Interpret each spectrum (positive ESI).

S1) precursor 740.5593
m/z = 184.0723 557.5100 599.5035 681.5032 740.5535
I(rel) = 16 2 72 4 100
ann = [C5H15NO4P+] - [C39H67O4+ (C3H12NO3P lost)] - [C42H79NO7P+ (precursor)]
Interpretation: Ion formula C42H79NO7P+; adduct and structure open. Retention 6.1 min.

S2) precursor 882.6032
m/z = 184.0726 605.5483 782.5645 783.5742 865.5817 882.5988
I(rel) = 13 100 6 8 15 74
ann = - [C39H73O4+] - [C41H84O11P+ (C4H5NO2 lost)] [C45H86O13P+ (NH3 lost)] [C45H89NO13P+ (precursor)]
Interpretation: [M+NH4]+ of PI 36:1, C45H85O13P (rule-based lipid annotation). Retention 6.2 min.

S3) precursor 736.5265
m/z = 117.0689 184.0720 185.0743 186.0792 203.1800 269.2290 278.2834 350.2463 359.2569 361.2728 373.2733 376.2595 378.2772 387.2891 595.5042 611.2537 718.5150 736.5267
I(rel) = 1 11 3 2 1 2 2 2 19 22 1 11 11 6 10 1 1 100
ann = [C9H9+] [C5H15NO4P+] - - [C15H23+] - [C19H36N+] - [C23H35O3+] [C23H37O3+] [C24H37O3+] [C19H39NO4P+] - [C25H39O3+] - - - [C42H75NO7P+ (precursor)]
Interpretation: Ion formula C42H75NO7P+; adduct and structure open. Likely class: Glycerophospholipids. Retention 6.5 min.

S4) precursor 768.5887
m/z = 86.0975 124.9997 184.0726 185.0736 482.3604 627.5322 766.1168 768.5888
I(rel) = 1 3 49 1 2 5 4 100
ann = - [C2H6O4P+] [C5H15NO4P+] - - [C41H71O4+ (C3H12NO3P lost)] - [C44H83NO7P+ (precursor)]
Interpretation: Level 3: PC O-36:4 | C44H82NO7P | [M+H]+. Retention 6.7 min.

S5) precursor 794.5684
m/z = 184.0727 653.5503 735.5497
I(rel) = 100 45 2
ann = [C5H15NO4P+] [C43H73O4+ (C2H8NO4P lost)] -
Interpretation: Ion formula C45H81NO8P+; adduct and structure open. Likely class: Glycerophospholipids. Retention 7.1 min.

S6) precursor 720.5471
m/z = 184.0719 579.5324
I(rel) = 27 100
ann = [C5H15NO4P+] [C37H71O4+ (C2H8NO4P lost)]
Interpretation: Ion formula C39H79NO8P+; adduct and structure open. Likely class: Glycerophospholipids. Retention 7.7 min.

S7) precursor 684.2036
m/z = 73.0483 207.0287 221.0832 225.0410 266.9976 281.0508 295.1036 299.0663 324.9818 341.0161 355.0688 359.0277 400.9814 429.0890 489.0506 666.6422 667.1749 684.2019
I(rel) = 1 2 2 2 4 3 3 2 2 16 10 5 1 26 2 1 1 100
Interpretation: Unknown. Retention 8.1 min.

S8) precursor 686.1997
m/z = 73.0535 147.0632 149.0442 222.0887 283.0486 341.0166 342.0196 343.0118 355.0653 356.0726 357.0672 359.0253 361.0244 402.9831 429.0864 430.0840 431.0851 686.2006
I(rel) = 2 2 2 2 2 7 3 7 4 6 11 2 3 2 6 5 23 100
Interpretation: Unknown. Retention 8.1 min.

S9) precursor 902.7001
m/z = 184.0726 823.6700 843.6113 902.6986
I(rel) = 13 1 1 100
ann = [C5H15NO4P+] [C53H92O4P+ (CH5NO3 lost)] - [C54H97NO7P+ (precursor)]
Interpretation: Lipid PC O-46:7 (C54H96NO7P, [M+H]+); chains and positions are not fixed. Retention 8.2 min.

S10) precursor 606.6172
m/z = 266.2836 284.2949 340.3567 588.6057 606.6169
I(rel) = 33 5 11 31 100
ann = [C18H36N+] [C18H38NO+] [C22H46NO+] [C40H78NO+ (H2O lost)] [C40H80NO2+ (precursor)]
Interpretation: Ion formula C40H80NO2+; adduct and structure open. Likely class: Sphingolipids. Retention 8.6 min.

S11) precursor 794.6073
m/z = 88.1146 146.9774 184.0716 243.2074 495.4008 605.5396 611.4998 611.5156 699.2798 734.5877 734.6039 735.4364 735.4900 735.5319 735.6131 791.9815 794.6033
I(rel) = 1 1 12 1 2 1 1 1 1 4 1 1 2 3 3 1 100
ann = - - [C5H15NO4P+] - - - - - - - - - - [C43H76O7P+ (C3H9N lost)] - - [C46H85NO7P+ (precursor)]
Interpretation: Ion C46H85NO7P+, likely [M+H]+ of C46H84NO7P; structure open. Likely class: Glycerophospholipids. Retention 8.8 min.

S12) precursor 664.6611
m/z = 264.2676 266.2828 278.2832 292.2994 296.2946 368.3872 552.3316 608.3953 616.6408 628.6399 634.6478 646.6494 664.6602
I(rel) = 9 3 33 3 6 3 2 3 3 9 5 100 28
ann = [C18H34N+] - [C19H36N+] - [C19H38NO+] - - - - [C43H82NO+ (2 H2O lost)] [C42H84NO2+ (CH2O lost)] [C43H84NO2+ (H2O lost)] [C43H86NO3+ (precursor)]
Interpretation: Ion formula C43H86NO3+; adduct and structure open. Likely class: Sphingolipids. Retention 9.1 min.

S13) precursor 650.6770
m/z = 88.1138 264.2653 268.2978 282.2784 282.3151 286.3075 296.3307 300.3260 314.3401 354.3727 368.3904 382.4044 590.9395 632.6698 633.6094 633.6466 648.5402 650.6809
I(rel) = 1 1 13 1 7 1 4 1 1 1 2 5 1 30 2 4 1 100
ann = - - [C18H38N+] - [C19H40N+] - [C20H42N+] - - [C23H48NO+] [C24H50NO+] [C25H52NO+] - [C43H86NO+ (H2O lost)] - - - [C43H88NO2+ (precursor)]
Interpretation: Ion C43H88NO2+, likely [M+H]+ of C43H87NO2; structure open. Likely class: Sphingolipids. Retention 9.5 min.
Candidates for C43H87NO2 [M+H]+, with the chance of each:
CCCCCCCCCCCCCCCCCCCCCCCC(=O)NC(CC)C(O)CCCCCCCCCCCCCCC (in silico) (0.08)
CCCCCCCCCCCCCCCCCCCCCCCC(=O)NC(C)C(O)CCCCCCCCCCCCCCCC (in silico) (0.07)
none of these (0.85)

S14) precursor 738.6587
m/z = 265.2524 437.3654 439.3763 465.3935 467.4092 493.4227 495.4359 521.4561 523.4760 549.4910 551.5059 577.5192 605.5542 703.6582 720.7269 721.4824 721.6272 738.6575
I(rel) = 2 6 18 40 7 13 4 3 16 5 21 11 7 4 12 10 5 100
ann = [C18H33O+] - [C27H51O4+] [C29H53O4+] [C29H55O4+] [C31H57O4+] - [C33H61O4+] - - [C35H67O4+ (C10H21NO2 lost)] [C37H69O4+ (C8H19NO2 lost)] [C42H71NO+•] - - - [C45H85O6+ (NH3 lost)] [C45H88NO6+ (precursor)]
Interpretation: triacylglycerol; TG 42:1; C45H84O6; [M+NH4]+. Retention 9.6 min.

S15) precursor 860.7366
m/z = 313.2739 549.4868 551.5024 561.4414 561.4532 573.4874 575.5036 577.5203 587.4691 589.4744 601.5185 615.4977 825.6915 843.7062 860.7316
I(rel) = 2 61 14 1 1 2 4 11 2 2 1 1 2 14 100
ann = - [C35H65O4+] [C35H67O4+] - - - [C37H67O4+] [C37H69O4+] [C37H63O5+] - - - - [C53H95O7+ (NH3 lost)] [C53H98NO7+ (precursor)]
Interpretation: Ion C53H98NO7+, likely [M+NH4]+ of C53H94O7; structure open. Retention 9.7 min.

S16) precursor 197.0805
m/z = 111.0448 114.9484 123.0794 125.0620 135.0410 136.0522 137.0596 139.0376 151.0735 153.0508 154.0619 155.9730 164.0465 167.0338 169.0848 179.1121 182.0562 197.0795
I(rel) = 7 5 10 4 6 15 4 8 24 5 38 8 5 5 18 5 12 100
ann = [C6H7O2+ (C4H6O2 lost)] - [C8H11O+ (C2H2O3 lost)] - - [C8H8O2+•] [C8H9O2+ (C2H4O2 lost)] [C7H7O3+ (C3H6O lost)] - - [C8H10O3+•] - [C9H8O3+•] [C8H7O4+ (C2H6 lost)] [C9H13O3+ (CO lost)] - [C9H10O4+•] [C10H13O4+ (precursor)]
Interpretation: Ion C10H13O4+, likely [M+H]+ of C10H12O4; structure open. Retention 10.0 min.
Candidates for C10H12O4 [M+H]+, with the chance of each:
2,6-dimethoxy-3,5-dimethylcyclohexa-2,5-diene-1,4-dione, COC1=C(C)C(=O)C(C)=C(OC)C1=O (0.07)
Aurantiogliocladin, COC1=C(OC)C(=O)C(C)=C(C)C1=O (0.05)
4,5-dimethoxy-3,6-dimethylcyclohexa-3,5-diene-1,2-dione, COC1=C(C)C(=O)C(=O)C(C)=C1OC (0.04)
none of these (0.84)

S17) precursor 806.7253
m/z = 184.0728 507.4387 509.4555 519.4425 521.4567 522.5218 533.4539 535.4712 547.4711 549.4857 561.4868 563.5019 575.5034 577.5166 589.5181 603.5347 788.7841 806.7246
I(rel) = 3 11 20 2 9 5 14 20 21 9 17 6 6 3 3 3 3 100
ann = [C9H12O4+•] [C32H59O4+] [C32H61O4+] [C33H59O4+] [C33H61O4+] [C34H68NO2+] [C34H61O4+] [C34H63O4+] [C35H63O4+] [C35H65O4+] [C36H65O4+] [C36H67O4+] [C37H67O4+] [C37H69O4+] [C38H69O4+] [C39H71O4+] - [C50H96NO6+ (precursor)]
Interpretation: Ion formula C50H96NO6+; adduct and structure open. Likely class: Glycerolipids. Retention 10.0 min.

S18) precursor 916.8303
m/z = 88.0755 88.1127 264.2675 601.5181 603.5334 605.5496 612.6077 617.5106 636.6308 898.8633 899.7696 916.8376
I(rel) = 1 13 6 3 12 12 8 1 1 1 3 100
ann = - - [C18H34N+] [C39H69O4+] [C39H71O4+] [C39H73O4+] [C42H78NO+] [C39H69O5+] [C41H82NO3+] - - [C58H110NO6+ (precursor)]
Interpretation: Ion formula C58H110NO6+; adduct and structure open. Likely class: Glycerolipids. Retention 10.2 min.

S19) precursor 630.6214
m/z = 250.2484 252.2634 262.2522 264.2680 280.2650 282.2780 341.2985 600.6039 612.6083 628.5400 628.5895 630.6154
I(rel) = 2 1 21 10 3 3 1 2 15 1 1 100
ann = - - [C18H32N+] [C18H34N+] - [C18H36NO+] - [C41H78NO+ (CH2O lost)] [C42H78NO+ (H2O lost)] - - [C42H80NO2+ (precursor)]
Interpretation: Level 3: Cer 42:2;O2 | C42H81NO3 | [M+H-H2O]+. Retention 10.4 min.

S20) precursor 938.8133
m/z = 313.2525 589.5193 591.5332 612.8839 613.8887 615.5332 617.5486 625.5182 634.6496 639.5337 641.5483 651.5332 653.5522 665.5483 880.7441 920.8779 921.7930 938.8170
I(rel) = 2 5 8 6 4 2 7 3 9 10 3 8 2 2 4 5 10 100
ann = [C22H33O+] [C38H69O4+] [C38H71O4+] - - [C40H71O4+] [C40H73O4+] [C41H69O4+] [C42H84NO2+] [C42H71O4+] [C42H73O4+] [C43H71O4+] [C43H73O4+] [C44H73O4+] [C57H100O6+•] - [C60H105O6+ (NH3 lost)] [C60H108NO6+ (precursor)]
Interpretation: Ion formula C60H108NO6+; adduct and structure open. Likely class: Glycerolipids. Retention 10.5 min.

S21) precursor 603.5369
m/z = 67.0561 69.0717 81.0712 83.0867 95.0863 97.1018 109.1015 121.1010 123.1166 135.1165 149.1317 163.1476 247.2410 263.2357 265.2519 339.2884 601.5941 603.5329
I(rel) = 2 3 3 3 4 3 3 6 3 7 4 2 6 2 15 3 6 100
ann = - - - - [C7H11+] [C7H13+] [C8H13+] [C9H13+] [C9H15+] [C10H15+] [C11H17+] [C12H19+] [C18H31+] [C18H31O+] [C18H33O+] [C21H39O3+] - [C39H71O4+ (precursor)]
Interpretation: Ion C39H71O4+, likely [M+H-H2O]+ of C39H72O5; structure open. Likely class: Glycerolipids. Retention 10.6 min.

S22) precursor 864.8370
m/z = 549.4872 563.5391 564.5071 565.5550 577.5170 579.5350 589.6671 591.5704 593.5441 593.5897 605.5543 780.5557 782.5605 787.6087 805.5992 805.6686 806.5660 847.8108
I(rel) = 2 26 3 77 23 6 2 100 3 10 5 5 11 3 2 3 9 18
ann = - [C37H71O3+] - [C37H73O3+] - [C37H71O4+] - [C39H75O3+] - [C39H77O3+] - - - - - - - [C55H107O5+ (NH3 lost)]
Interpretation: Tentative composition C55H110NO5+. Retention 11.2 min.

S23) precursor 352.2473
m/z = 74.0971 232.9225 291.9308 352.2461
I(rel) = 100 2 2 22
ann = [C4H12N+] - - [C20H34NO4+ (precursor)]
Interpretation: Ion formula C20H34NO4+; adduct and structure open. Retention 12.0 min.

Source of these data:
Source: Homo sapiens
Preparation in this study: Serum lipid extraction.
Sample: method: LC-QTOF positive mode; material: serum; clinical group: secondary progressive multiple sclerosis
Study: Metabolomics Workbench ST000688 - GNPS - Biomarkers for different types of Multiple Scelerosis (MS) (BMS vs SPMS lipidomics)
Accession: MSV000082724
